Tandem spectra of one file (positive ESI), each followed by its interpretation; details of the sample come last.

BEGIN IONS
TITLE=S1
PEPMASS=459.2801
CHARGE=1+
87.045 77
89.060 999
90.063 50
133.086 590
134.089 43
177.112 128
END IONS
Formula C20H42O11, ion [M+H]+. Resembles decaethylene glycol (OCCOCCOCCOCCOCCOCCOCCOCCOCCOCCO) but not peak for peak; possibly an isomer. (Organic oxygen compounds > Organooxygen compounds). RT = 2.3 min.
Peaks: m/z 177.112 C8H17O4+ | m/z 133.086 C6H13O3+ | m/z 89.060 C4H9O2+ | m/z 87.045 C4H7O2+

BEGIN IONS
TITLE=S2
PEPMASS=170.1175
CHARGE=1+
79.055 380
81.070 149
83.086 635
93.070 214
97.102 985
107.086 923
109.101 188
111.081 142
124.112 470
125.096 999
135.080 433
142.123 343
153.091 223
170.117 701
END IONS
The ion is C9H16NO2+. (p = 1.00). RT = 2.2 min.
Peaks: m/z 170.117 C9H16NO2+ (precursor) | m/z 153.091 C9H13O2+ (loss of NH3) | m/z 142.123 C8H16NO+ (loss of CO) | m/z 124.112 C8H14N+ (loss of CH2O2) | m/z 111.081 C7H11O+ (loss of C2H5NO) | m/z 109.101 C8H13+ (loss of CH3NO2) | m/z 107.086 C8H11+ (loss of CH5NO2) | m/z 97.102 C7H13+ (loss of C2H3NO2) | m/z 93.070 C7H9+ (loss of C2H7NO2) | m/z 83.086 C6H11+ (loss of C3H5NO2) | m/z 81.070 C6H9+ (loss of C3H7NO2) | m/z 79.055 C6H7+ (loss of C3H9NO2)

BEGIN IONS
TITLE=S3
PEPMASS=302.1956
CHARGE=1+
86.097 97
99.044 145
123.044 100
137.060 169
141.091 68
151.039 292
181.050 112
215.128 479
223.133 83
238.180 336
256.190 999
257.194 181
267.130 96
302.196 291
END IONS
Ion formula probably C15H28NO5+. (p = 0.77). RT = 2.3 min.
Peaks: m/z 302.196 C15H28NO5+ (precursor) | m/z 256.190 C14H26NO3+ (loss of CH2O2) | m/z 238.180 C14H24NO2+ (loss of CH2O2 + H2O) | m/z 223.133 C13H19O3+ (loss of C2H9NO2) | m/z 215.128 C11H19O4+ (loss of C4H9NO) | m/z 151.039 C8H7O3+ | m/z 141.091 C8H13O2+ | m/z 137.060 C8H9O2+ | m/z 123.044 C7H7O2+ | m/z 99.044 C5H7O2+ | m/z 86.097 C5H12N+

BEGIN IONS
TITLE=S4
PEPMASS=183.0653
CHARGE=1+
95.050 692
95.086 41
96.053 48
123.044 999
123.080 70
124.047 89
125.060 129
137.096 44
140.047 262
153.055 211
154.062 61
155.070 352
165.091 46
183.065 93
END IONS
C9H11O4+; most likely C9H10O4 as [M+H]+. No structure assigned. (p = 0.98). RT = 2.3 min.
Peaks: m/z 183.065 C9H11O4+ (precursor) | m/z 155.070 C8H11O3+ (loss of CO) | m/z 153.055 C8H9O3+ (loss of CH2O) | m/z 140.047 C7H8O3+• | m/z 125.060 C7H9O2+ (loss of C2H2O2) | m/z 123.044 C7H7O2+ (loss of C2H4O2) | m/z 95.086 C7H11+ (loss of C2O4) | m/z 95.050 C6H7O+ (loss of C3H4O3)
Chance of each structure for C9H10O4 [M+H]+: Syringaldehyde, COc1cc(C=O)cc(OC)c1O: 0.29 | 5-hydroxy-2,4-dimethoxybenzaldehyde, COc1cc(OC)c(C=O)cc1O: 0.03 | 4-hydroxy-2,5-dimethoxybenzaldehyde, COc1cc(C=O)c(OC)cc1O: 0.03 | none of these: 0.65

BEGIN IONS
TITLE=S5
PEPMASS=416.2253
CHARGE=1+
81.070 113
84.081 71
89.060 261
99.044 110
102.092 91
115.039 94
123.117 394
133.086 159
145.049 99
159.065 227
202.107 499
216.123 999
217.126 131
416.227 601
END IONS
C20H34NO8+; most likely C20H33NO8 as [M+H]+. No structure assigned. (p = 0.96). RT = 2.2 min.
Peaks: m/z 416.227 C20H34NO8+ (precursor) | m/z 216.123 C10H18NO4+ | m/z 202.107 C9H16NO4+ | m/z 159.065 C7H11O4+ | m/z 145.049 C6H9O4+ | m/z 133.086 C6H13O3+ | m/z 123.117 C9H15+ | m/z 115.039 C5H7O3+ | m/z 102.092 C5H12NO+ | m/z 99.044 C5H7O2+ | m/z 89.060 C4H9O2+ | m/z 84.081 C5H10N+ | m/z 81.070 C6H9+

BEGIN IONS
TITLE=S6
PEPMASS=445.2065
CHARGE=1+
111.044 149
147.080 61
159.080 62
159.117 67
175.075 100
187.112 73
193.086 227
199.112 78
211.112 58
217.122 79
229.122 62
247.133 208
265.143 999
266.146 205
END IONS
C21H32O10, [M+H]+, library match (level 2). SMILES CC(C=CC1(O)C2(C)COC1(C)CC(OC1OC(CO)C(O)C(O)C1O)C2)=CC(=O)O Stereochemistry is not determined. Class: Prenol lipids. RT = 2.1 min.
Peaks: m/z 265.143 C15H21O4+ | m/z 247.133 C15H19O3+ | m/z 229.122 C15H17O2+ | m/z 217.122 C14H17O2+ | m/z 211.112 C15H15O+ | m/z 199.112 C14H15O+ | m/z 193.086 C11H13O3+ | m/z 187.112 C13H15O+ | m/z 175.075 C11H11O2+ | m/z 159.117 C12H15+ | m/z 159.080 C11H11O+ | m/z 147.080 C10H11O+ | m/z 111.044 C6H7O2+

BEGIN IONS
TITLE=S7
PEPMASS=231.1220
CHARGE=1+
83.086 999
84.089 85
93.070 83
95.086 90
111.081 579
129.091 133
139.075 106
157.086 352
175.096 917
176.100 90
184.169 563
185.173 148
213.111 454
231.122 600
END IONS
C11H19O5+; most likely C11H18O5 as [M+H]+. No structure assigned. (p = 0.81). RT = 2.3 min.
Peaks: m/z 231.122 C11H19O5+ (precursor) | m/z 175.096 C8H15O4+ (loss of C3H4O) | m/z 157.086 C8H13O3+ (loss of C3H6O2) | m/z 139.075 C8H11O2+ (loss of C3H8O3) | m/z 129.091 C7H13O2+ | m/z 111.081 C7H11O+ | m/z 95.086 C7H11+ | m/z 93.070 C7H9+ | m/z 83.086 C6H11+
Chance of each structure for C11H18O5 [M+H]+: 8-(oxiran-2-ylmethoxy)-8-oxooctanoic acid, O=C(O)CCCCCCC(=O)OCC1CO1: 0.23 | none of these: 0.77

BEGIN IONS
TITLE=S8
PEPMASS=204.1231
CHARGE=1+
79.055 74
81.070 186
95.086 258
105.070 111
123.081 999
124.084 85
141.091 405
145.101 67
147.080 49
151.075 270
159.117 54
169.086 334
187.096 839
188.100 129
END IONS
The ion is C9H18NO4+. (p = 1.00). RT = 2.1 min.
Peaks: m/z 187.096 C9H15O4+ (loss of NH3) | m/z 169.086 C9H13O3+ (loss of H2O + NH3) | m/z 151.075 C9H11O2+ (loss of 2 H2O + NH3) | m/z 141.091 C8H13O2+ (loss of CH5NO2) | m/z 105.070 C8H9+ (loss of CH9NO4) | m/z 95.086 C7H11+ | m/z 81.070 C6H9+ | m/z 79.055 C6H7+

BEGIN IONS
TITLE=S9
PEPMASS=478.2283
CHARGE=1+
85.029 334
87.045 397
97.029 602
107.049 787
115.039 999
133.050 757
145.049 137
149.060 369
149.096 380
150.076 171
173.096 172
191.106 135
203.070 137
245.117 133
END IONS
[M+NH4]+ of C21H32O11; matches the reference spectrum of CC(CCc1ccc(O)cc1)OC1OC(COC2OCC(O)(CO)C2O)C(O)C(O)C1O. A positional isomer or stereoisomer could give the same spectrum. Belongs to Lipids and lipid-like molecules > Fatty Acyls. RT = 2.2 min.
Peaks: m/z 245.117 C15H17O3+ | m/z 203.070 C12H11O3+ | m/z 191.106 C12H15O2+ | m/z 173.096 C12H13O+ | m/z 150.076 C5H12NO4+ | m/z 149.096 C10H13O+ | m/z 149.060 C9H9O2+ | m/z 145.049 C6H9O4+ | m/z 133.050 C5H9O4+ | m/z 115.039 C5H7O3+ | m/z 107.049 C7H7O+ | m/z 97.029 C5H5O2+ | m/z 87.045 C4H7O2+ | m/z 85.029 C4H5O2+

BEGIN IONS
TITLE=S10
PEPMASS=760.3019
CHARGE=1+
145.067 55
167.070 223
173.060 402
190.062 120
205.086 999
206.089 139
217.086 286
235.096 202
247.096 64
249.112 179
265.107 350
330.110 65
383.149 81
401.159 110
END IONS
Eleutheroside E, C34H46O18, [M+NH4]+, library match (level 2). SMILES COc1cc(C2OCC3C(c4cc(OC)c(OC5OC(CO)C(O)C(O)C5O)c(OC)c4)OCC23)cc(OC)c1OC1OC(CO)C(O)C(O)C1O Stereochemistry is not determined. Compound class: Lignan glycosides. RT = 2.3 min.
Peaks: m/z 401.159 C22H25O7+ | m/z 383.149 C22H23O6+ | m/z 265.107 C14H17O5+ | m/z 247.096 C14H15O4+ | m/z 235.096 C13H15O4+ | m/z 217.086 C13H13O3+ | m/z 205.086 C12H13O3+ | m/z 190.062 C11H10O3+• | m/z 173.060 C11H9O2+ | m/z 167.070 C9H11O3+

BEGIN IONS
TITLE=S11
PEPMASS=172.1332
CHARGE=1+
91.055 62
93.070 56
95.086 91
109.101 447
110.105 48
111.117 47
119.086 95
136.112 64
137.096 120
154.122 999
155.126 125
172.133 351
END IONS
The ion is C9H18NO2+. (p = 1.00). RT = 2.2 min.
Peaks: m/z 172.133 C9H18NO2+ (precursor) | m/z 154.122 C9H16NO+ (loss of H2O) | m/z 137.096 C9H13O+ (loss of H2O + NH3) | m/z 136.112 C9H14N+ (loss of 2 H2O) | m/z 119.086 C9H11+ (loss of 2 H2O + NH3) | m/z 111.117 C8H15+ (loss of CH3NO2) | m/z 109.101 C8H13+ (loss of CH5NO2) | m/z 95.086 C7H11+ (loss of C2H7NO2) | m/z 93.070 C7H9+ (loss of C2H9NO2) | m/z 91.055 C7H7+ (loss of C2H11NO2)

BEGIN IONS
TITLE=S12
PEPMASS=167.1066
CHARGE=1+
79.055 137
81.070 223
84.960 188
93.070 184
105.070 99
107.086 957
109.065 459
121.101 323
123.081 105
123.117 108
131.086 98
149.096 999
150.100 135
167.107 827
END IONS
The ion is C10H15O2+. (p = 1.00). RT = 2.3 min.
Peaks: m/z 167.107 C10H15O2+ (precursor) | m/z 149.096 C10H13O+ (loss of H2O) | m/z 131.086 C10H11+ (loss of 2 H2O) | m/z 123.117 C9H15+ (loss of CO2) | m/z 121.101 C9H13+ (loss of CH2O2) | m/z 109.065 C7H9O+ (loss of C3H6O) | m/z 107.086 C8H11+ (loss of C2H4O2) | m/z 105.070 C8H9+ (loss of C2H6O2) | m/z 93.070 C7H9+ (loss of C3H6O2) | m/z 81.070 C6H9+ (loss of C4H6O2) | m/z 79.055 C6H7+ (loss of C4H8O2)

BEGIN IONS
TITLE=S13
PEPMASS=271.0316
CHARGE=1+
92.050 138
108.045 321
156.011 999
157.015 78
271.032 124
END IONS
[M+H]+ of sulfamethizole (C9H10N4O2S2); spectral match. Cc1nnc(NS(=O)(=O)c2ccc(N)cc2)s1 A positional isomer or stereoisomer could give the same spectrum. Belongs to Benzenoids / Benzene and substituted derivatives. RT = 2.2 min.
Peaks: m/z 271.032 C9H11N4O2S2+ (precursor) | m/z 156.011 C6H6NO2S+ (*S(=O)(=O)c1ccc(N)cc1) | m/z 108.045 C6H6NO+ | m/z 92.050 C6H6N+ (*c1ccc(N)cc1)

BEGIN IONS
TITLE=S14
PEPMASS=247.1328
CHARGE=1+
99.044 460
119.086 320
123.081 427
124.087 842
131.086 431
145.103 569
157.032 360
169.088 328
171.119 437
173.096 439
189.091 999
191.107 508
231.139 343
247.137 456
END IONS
The ion is C15H19O3+. (p = 1.00). RT = 2.2 min.
Peaks: m/z 191.107 C12H15O2+ (loss of C3H4O) | m/z 189.091 C12H13O2+ (loss of C3H6O) | m/z 173.096 C12H13O+ (loss of C3H6O2) | m/z 131.086 C10H11+ | m/z 119.086 C9H11+ | m/z 99.044 C5H7O2+

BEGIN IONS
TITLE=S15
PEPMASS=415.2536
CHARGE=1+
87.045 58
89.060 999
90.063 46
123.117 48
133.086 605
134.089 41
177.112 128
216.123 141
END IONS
Level 3: C18H38O10 | [M+H]+ | Nonaethylene glycol or isomer | OCCOCCOCCOCCOCCOCCOCCOCCOCCO. Class: Organic oxygen compounds / Organooxygen compounds. RT = 2.2 min.
Peaks: m/z 177.112 C8H17O4+ | m/z 133.086 C6H13O3+ | m/z 89.060 C4H9O2+ | m/z 87.045 C4H7O2+

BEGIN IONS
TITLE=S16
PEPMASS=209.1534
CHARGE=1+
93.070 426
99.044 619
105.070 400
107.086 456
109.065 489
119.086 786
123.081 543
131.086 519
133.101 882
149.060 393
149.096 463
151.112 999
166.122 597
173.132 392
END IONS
Formula only (level 4): ion C13H21O2+; adduct uncertain. RT = 2.1 min.
Peaks: m/z 173.132 C13H17+ (loss of 2 H2O) | m/z 151.112 C10H15O+ (loss of C3H6O) | m/z 149.096 C10H13O+ (loss of C3H8O) | m/z 133.101 C10H13+ (loss of C3H8O2) | m/z 131.086 C10H11+ (loss of C3H10O2) | m/z 119.086 C9H11+ (loss of C4H10O2) | m/z 109.065 C7H9O+ | m/z 107.086 C8H11+ | m/z 105.070 C8H9+ | m/z 99.044 C5H7O2+ | m/z 93.070 C7H9+

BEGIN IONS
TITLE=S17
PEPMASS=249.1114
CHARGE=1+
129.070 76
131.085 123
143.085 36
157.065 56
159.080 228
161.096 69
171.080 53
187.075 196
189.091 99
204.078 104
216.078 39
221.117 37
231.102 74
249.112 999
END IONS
The ion is C14H17O4+. (p = 1.00). RT = 2.3 min.
Peaks: m/z 249.112 C14H17O4+ (precursor) | m/z 231.102 C14H15O3+ (loss of H2O) | m/z 221.117 C13H17O3+ (loss of CO) | m/z 216.078 C13H12O3+• | m/z 204.078 C12H12O3+• | m/z 189.091 C12H13O2+ (loss of C2H4O2) | m/z 187.075 C12H11O2+ (loss of C2H6O2) | m/z 171.080 C12H11O+ (loss of C2H6O3) | m/z 161.096 C11H13O+ (loss of C3H4O3) | m/z 159.080 C11H11O+ (loss of C3H6O3) | m/z 157.065 C11H9O+ (loss of C3H8O3) | m/z 143.085 C11H11+ | m/z 131.085 C10H11+ | m/z 129.070 C10H9+

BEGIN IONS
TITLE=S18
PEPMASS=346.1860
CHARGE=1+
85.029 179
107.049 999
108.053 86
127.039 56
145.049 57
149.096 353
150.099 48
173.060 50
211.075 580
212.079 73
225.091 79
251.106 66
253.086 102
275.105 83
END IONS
C16H28NO7+; most likely C16H24O7 as [M+NH4]+. No structure assigned. (p = 0.99). RT = 2.2 min.
Peaks: m/z 173.060 C11H9O2+ | m/z 149.096 C10H13O+ | m/z 145.049 C6H9O4+ | m/z 127.039 C6H7O3+ | m/z 107.049 C7H7O+ | m/z 85.029 C4H5O2+
Chance of each structure for C16H24O7 [M+NH4]+: Rhododendrin, CC(CCc1ccc(O)cc1)OC1OC(CO)C(O)C(O)C1O: 0.46 | CC(O)CCc1ccc(OC2OC(CO)C(O)C(O)C2O)cc1: 0.17 | none of these: 0.37

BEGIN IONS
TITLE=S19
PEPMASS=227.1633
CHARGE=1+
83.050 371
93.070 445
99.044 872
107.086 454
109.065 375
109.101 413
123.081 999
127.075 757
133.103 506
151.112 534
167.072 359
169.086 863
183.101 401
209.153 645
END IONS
C13H23O3+; most likely C13H22O3 as [M+H]+. No structure assigned. (p = 0.99). RT = 2.2 min.
Peaks: m/z 209.153 C13H21O2+ (loss of H2O) | m/z 183.101 C10H15O3+ (loss of C3H8) | m/z 169.086 C9H13O3+ (loss of C4H10) | m/z 151.112 C10H15O+ (loss of C3H8O2) | m/z 127.075 C7H11O2+ | m/z 109.101 C8H13+ | m/z 109.065 C7H9O+ | m/z 107.086 C8H11+ | m/z 99.044 C5H7O2+ | m/z 93.070 C7H9+ | m/z 83.050 C5H7O+

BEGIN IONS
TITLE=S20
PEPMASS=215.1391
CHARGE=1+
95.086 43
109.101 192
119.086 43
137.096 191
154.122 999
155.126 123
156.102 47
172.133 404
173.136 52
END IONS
C10H19N2O3+; most likely C10H18N2O3 as [M+H]+. No structure assigned. (p = 0.95). RT = 2.2 min.
Peaks: m/z 172.133 C9H18NO2+ (loss of HNCO) | m/z 156.102 C8H14NO2+ (loss of C2H5NO) | m/z 154.122 C9H16NO+ (loss of CH3NO2) | m/z 137.096 C9H13O+ (loss of CH6N2O2) | m/z 119.086 C9H11+ (loss of CH8N2O3) | m/z 109.101 C8H13+ | m/z 95.086 C7H11+
Chance of each structure for C10H18N2O3 [M+H]+: Dethiobiotin, CC1NC(=O)NC1CCCCCC(=O)O: 0.39 | 2-[1-[(carbamoylamino)methyl]cyclohexyl]acetic acid, NC(=O)NCC1(CC(=O)O)CCCCC1: 0.04 | none of these: 0.57

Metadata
Listed for the study as a whole: Homo sapiens, environmental samples
Mass spectrometer: Orbitrap (Q-Exactive)
Preparation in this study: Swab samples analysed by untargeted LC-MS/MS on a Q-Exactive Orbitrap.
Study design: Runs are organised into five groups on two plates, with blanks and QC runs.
Material: swab
